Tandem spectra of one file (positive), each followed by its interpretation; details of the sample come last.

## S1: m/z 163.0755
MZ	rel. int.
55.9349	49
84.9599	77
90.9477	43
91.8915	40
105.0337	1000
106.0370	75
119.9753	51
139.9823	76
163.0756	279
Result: Likely formula C10H10O2 ([M+H]+, ion C10H11O2+). tR 5 s.
Chance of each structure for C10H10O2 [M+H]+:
  13% Benzoylacetone, CC(=O)CC(=O)c1ccccc1
  11% 1-hexa-1,3,5-triynoxybutan-2-ol, C#CC#CC#COCC(O)CC
  11% 1-(7-methoxycyclohepta-1,3,4,6-tetraen-1-yl)ethanone, COC1=CC=C=CC=C1C(C)=O
  8% Allyl benzoate, C=CCOC(=O)c1ccccc1
  57% none of these
Assigned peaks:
  163.0756 precursor
  105.0337 C7H5O+

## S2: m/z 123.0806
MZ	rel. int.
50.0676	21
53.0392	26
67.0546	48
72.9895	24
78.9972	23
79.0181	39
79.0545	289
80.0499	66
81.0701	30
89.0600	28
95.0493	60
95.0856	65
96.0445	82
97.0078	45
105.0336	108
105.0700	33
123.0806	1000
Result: The ion is C8H11O+. May be an in-source fragment. tR 6 s.
Assigned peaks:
  123.0806 precursor
  105.0700 C8H9+
  95.0856 C7H11+
  95.0493 C6H7O+
  81.0701 C6H9+
  79.0545 C6H7+
  79.0181 C5H3O+
  67.0546 C5H7+
  53.0392 C4H5+

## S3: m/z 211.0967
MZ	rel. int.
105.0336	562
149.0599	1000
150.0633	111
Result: Likely formula C11H14O4 ([M+H]+, ion C11H15O4+). Likely class: Benzene and substituted derivatives. tR 6 s.
Chance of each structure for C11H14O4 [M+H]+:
  57% 2-(2-Hydroxyethoxy)ethyl benzoate, O=C(OCCOCCO)c1ccccc1
  43% none of these
Assigned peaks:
  149.0599 C9H9O2+
  105.0336 C7H5O+

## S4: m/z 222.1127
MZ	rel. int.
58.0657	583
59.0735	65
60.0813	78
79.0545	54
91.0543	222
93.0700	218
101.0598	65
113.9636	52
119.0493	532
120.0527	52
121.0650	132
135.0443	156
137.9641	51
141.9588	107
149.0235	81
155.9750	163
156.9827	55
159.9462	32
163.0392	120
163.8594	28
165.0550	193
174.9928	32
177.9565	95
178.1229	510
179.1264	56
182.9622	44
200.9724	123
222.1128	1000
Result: The ion is C12H16NO3+. tR 7 s.
Assigned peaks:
  222.1128 precursor
  178.1229 C11H16NO+
  165.0550 C9H9O3+
  163.0392 C9H7O3+
  149.0235 C8H5O3+
  135.0443 C8H7O2+
  121.0650 C8H9O+
  119.0493 C8H7O+
  101.0598 C5H9O2+
  93.0700 C7H9+
  91.0543 C7H7+
  79.0545 C6H7+
  60.0813 C3H10N+
  58.0657 C3H8N+

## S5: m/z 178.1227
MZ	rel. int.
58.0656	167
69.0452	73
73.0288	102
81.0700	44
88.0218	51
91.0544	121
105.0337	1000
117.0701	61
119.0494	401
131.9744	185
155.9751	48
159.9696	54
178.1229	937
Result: The ion is C11H16NO+. tR 9 s.
Chance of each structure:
  30% trimethyl(phenacyl)azanium, C[N+](C)(C)CC(=O)c1ccccc1 as [M]+
  12% Rebemide, CCN(CC)C(=O)c1ccccc1 as [M+H]+
  58% none of these
Assigned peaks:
  178.1229 precursor
  119.0494 C8H7O+
  117.0701 C9H9+
  105.0337 C7H5O+
  91.0544 C7H7+
  81.0700 C6H9+
  58.0656 C3H8N+

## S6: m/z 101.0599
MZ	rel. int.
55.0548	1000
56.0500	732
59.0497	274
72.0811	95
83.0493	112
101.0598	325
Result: Likely formula C5H8O2 ([M+H]+, ion C5H9O2+). tR 15 s.
Chance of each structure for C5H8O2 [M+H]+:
  25% 5-valerolactone, O=C1CCCCO1
  5% 4-pentenoic acid, C=CCCC(=O)O
  5% Gamma-Valerolactone, CC1CCC(=O)O1
  3% Glutaraldehyde, O=CCCCC=O
  62% none of these
Assigned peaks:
  101.0598 precursor
  83.0493 C5H7O+
  59.0497 C3H7O+
  55.0548 C4H7+

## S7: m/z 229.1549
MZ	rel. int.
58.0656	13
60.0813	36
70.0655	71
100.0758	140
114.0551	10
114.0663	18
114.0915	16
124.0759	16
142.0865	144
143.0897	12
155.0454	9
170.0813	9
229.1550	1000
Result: The ion is C11H21N2O3+. Likely class: Carboxylic acids and derivatives. tR 16 s.
Assigned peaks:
  229.1550 precursor
  170.0813 C8H12NO3+
  142.0865 C7H12NO2+
  124.0759 C7H10NO+
  114.0915 C6H12NO+
  114.0551 C5H8NO2+
  100.0758 C5H10NO+
  70.0655 C4H8N+
  60.0813 C3H10N+
  58.0656 C3H8N+

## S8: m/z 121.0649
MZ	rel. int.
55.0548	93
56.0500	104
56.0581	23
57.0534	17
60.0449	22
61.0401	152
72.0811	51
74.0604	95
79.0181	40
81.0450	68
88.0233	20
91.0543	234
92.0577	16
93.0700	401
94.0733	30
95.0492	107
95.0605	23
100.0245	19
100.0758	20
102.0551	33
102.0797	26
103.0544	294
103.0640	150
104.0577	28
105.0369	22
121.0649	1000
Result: The ion is C8H9O+. tR 17 s.
Assigned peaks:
  121.0649 precursor
  103.0544 C8H7+
  95.0492 C6H7O+
  93.0700 C7H9+
  91.0543 C7H7+
  79.0181 C5H3O+
  55.0548 C4H7+

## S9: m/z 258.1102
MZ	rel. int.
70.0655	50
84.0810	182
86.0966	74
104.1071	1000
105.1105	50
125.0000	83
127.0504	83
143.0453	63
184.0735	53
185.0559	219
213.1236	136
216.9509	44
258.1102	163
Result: The ion is C8H21NO6P+. Likely class: Glycerophospholipids. tR 18 s.
Assigned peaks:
  258.1102 precursor
  184.0735 C5H15NO4P+
  125.0000 C2H6O4P+
  104.1071 C5H14NO+
  86.0966 C5H12N+
  84.0810 C5H10N+
  70.0655 C4H8N+

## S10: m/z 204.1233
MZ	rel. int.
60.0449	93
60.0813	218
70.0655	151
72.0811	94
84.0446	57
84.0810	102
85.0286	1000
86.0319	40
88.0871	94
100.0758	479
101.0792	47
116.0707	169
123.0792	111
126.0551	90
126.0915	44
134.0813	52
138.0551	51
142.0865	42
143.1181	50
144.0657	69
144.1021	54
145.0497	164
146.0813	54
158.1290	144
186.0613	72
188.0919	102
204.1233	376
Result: The ion is C9H18NO4+. tR 18 s.
Assigned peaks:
  204.1233 precursor
  188.0919 C8H14NO4+
  146.0813 C6H12NO3+
  145.0497 C6H9O4+
  144.1021 C7H14NO2+
  144.0657 C6H10NO3+
  142.0865 C7H12NO2+
  138.0551 C7H8NO2+
  134.0813 C5H12NO3+
  126.0915 C7H12NO+
  126.0551 C6H8NO2+
  116.0707 C5H10NO2+
  100.0758 C5H10NO+
  85.0286 C4H5O2+
  84.0810 C5H10N+
  84.0446 C4H6NO+
  72.0811 C4H10N+
  70.0655 C4H8N+
  60.0813 C3H10N+
  60.0449 C2H6NO+

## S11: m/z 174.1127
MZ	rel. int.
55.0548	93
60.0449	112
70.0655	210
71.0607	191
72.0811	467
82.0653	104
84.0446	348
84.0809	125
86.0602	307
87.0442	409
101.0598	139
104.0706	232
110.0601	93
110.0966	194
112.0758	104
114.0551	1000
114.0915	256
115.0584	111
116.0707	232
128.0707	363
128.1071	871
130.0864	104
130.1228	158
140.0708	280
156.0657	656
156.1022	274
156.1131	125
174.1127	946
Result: Likely formula C8H15NO3 ([M+H]+, ion C8H16NO3+). tR 19 s.
Assigned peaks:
  174.1127 precursor
  156.1022 C8H14NO2+
  140.0708 C7H10NO2+
  130.1228 C7H16NO+
  130.0864 C6H12NO2+
  128.1071 C7H14NO+
  128.0707 C6H10NO2+
  116.0707 C5H10NO2+
  114.0915 C6H12NO+
  114.0551 C5H8NO2+
  112.0758 C6H10NO+
  110.0966 C7H12N+
  110.0601 C6H8NO+
  104.0706 C4H10NO2+
  101.0598 C5H9O2+
  87.0442 C4H7O2+
  86.0602 C4H8NO+
  84.0809 C5H10N+
  84.0446 C4H6NO+
  82.0653 C5H8N+
  72.0811 C4H10N+
  70.0655 C4H8N+
  60.0449 C2H6NO+
  55.0548 C4H7+

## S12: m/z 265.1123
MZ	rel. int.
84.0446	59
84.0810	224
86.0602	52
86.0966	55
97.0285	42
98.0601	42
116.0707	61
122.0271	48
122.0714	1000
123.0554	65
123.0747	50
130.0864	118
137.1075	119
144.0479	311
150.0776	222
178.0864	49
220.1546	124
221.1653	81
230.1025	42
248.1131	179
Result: The ion is C12H17N4OS+. Likely class: Diazines. tR 19 s.
Assigned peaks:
  144.0479 C6H10NOS+
  137.1075 C8H13N2+
  123.0554 C6H7N2O+
  122.0714 C6H8N3+
  98.0601 C5H8NO+
  86.0966 C5H12N+
  86.0602 C4H8NO+
  84.0810 C5H10N+
  84.0446 C4H6NO+

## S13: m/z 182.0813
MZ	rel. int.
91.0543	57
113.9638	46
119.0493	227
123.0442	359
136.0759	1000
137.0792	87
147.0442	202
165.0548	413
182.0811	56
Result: [M+H]+, C9H11NO3, NC(Cc1ccc(O)cc1)C(=O)O, Tyrosine [level 2]. (Organic acids and derivatives > Carboxylic acids and derivatives). tR 21 s.
Assigned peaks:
  182.0811 precursor
  165.0548 C9H9O3+
  147.0442 C9H7O2+
  136.0759 C8H10NO+
  123.0442 C7H7O2+
  119.0493 C8H7O+
  91.0543 C7H7+

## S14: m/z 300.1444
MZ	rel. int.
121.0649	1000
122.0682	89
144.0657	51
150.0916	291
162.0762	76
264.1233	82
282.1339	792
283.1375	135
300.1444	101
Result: Likely formula C14H21NO6 ([M+H]+, ion C14H22NO6+). tR 22 s.
Chance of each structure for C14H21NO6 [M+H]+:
  7% OCC1OC(O)(CNCCc2ccc(O)cc2)C(O)C1O (in silico)
  7% O=C(CNCCc1ccc(O)cc1)C(O)C(O)C(O)CO (in silico)
  86% none of these
Assigned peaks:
  300.1444 precursor
  282.1339 C14H20NO5+
  264.1233 C14H18NO4+
  162.0762 C6H12NO4+
  150.0916 C9H12NO+
  144.0657 C6H10NO3+
  121.0649 C8H9O+

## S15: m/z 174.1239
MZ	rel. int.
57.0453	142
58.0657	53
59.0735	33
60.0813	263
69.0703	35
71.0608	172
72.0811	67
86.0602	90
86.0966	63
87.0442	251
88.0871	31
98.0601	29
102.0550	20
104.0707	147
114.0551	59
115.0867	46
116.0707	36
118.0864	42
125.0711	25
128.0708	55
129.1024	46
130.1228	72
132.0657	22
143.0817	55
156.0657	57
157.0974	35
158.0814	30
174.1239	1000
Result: Likely formula C7H15N3O2 ([M+H]+, ion C7H16N3O2+). Likely class: Carboxylic acids and derivatives. tR 22 s.
Chance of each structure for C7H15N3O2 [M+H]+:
  18% CN=C(NC)NCCCC(=O)O (in silico)
  3% C[N+](C)=C(N)NCCCC(=O)[O-] (in silico)
  79% none of these
Assigned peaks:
  174.1239 precursor
  157.0974 C7H13N2O2+
  143.0817 C6H11N2O2+
  129.1024 C6H13N2O+
  128.0708 C6H10NO2+
  125.0711 C6H9N2O+
  118.0864 C5H12NO2+
  116.0707 C5H10NO2+
  115.0867 C5H11N2O+
  114.0551 C5H8NO2+
  104.0707 C4H10NO2+
  102.0550 C4H8NO2+
  98.0601 C5H8NO+
  88.0871 C3H10N3+
  87.0442 C4H7O2+
  86.0966 C5H12N+
  86.0602 C4H8NO+
  72.0811 C4H10N+
  71.0608 C3H7N2+
  69.0703 C5H9+
  60.0813 C3H10N+
  58.0657 C3H8N+
  57.0453 C2H5N2+

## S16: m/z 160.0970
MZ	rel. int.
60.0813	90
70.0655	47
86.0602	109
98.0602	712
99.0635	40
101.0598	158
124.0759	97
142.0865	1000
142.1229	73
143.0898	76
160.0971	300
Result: The ion is C7H14NO3+. Likely class: Pyrrolidines. tR 22 s.
Assigned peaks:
  160.0971 precursor
  142.0865 C7H12NO2+
  124.0759 C7H10NO+
  101.0598 C5H9O2+
  98.0602 C5H8NO+
  86.0602 C4H8NO+
  70.0655 C4H8N+
  60.0813 C3H10N+

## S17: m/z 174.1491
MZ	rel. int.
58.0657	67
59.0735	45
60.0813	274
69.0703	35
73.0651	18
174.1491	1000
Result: Likely formula C9H19NO2 ([M+H]+, ion C9H20NO2+). Likely class: Carboxylic acids and derivatives. tR 24 s.
Chance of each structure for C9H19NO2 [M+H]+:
  18% 3-methyl-2-(trimethylammonio)pentanoate, CCC(C)C(C(=O)[O-])[N+](C)(C)C
  11% [(1S)-1-carboxy-3-methylbutyl]-trimethylazanium, CC(C)CC(C(=O)[O-])[N+](C)(C)C
  71% none of these
Assigned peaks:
  174.1491 precursor
  73.0651 C4H9O+
  69.0703 C5H9+
  60.0813 C3H10N+
  58.0657 C3H8N+

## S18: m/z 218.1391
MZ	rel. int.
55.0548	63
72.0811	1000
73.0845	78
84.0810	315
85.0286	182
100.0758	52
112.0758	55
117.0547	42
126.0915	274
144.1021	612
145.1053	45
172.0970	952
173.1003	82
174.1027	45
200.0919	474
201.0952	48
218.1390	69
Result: The ion is C10H20NO4+. Likely class: Carboxylic acids and derivatives. tR 25 s.
Assigned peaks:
  218.1390 precursor
  172.0970 C8H14NO3+
  144.1021 C7H14NO2+
  126.0915 C7H12NO+
  117.0547 C5H9O3+
  112.0758 C6H10NO+
  100.0758 C5H10NO+
  85.0286 C4H5O2+
  84.0810 C5H10N+
  72.0811 C4H10N+
  55.0548 C4H7+

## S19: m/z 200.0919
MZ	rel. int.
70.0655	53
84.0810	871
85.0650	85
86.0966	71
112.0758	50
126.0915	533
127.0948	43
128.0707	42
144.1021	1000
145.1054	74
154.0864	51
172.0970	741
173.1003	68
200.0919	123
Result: The ion is C9H14NO4+. tR 26 s.
Assigned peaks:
  200.0919 precursor
  172.0970 C8H14NO3+
  154.0864 C8H12NO2+
  144.1021 C7H14NO2+
  128.0707 C6H10NO2+
  126.0915 C7H12NO+
  112.0758 C6H10NO+
  86.0966 C5H12N+
  85.0650 C5H9O+
  84.0810 C5H10N+
  70.0655 C4H8N+

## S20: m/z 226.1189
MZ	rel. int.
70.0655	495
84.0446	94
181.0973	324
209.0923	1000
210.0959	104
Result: The ion is C10H16N3O3+. Likely class: Carboxylic acids and derivatives. tR 27 s.
Assigned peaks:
  209.0923 C10H13N2O3+
  181.0973 C9H13N2O2+
  84.0446 C4H6NO+
  70.0655 C4H8N+

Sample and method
Organism or sample type: Mus musculus
MS platform: Q Exactive
Study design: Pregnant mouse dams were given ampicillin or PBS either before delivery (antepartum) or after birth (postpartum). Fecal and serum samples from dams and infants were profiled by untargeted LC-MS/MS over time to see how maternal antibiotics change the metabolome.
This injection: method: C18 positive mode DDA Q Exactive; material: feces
Data set: Maternal Infant Mouse Antibiotics
Tags: antibiotics, milk
Repository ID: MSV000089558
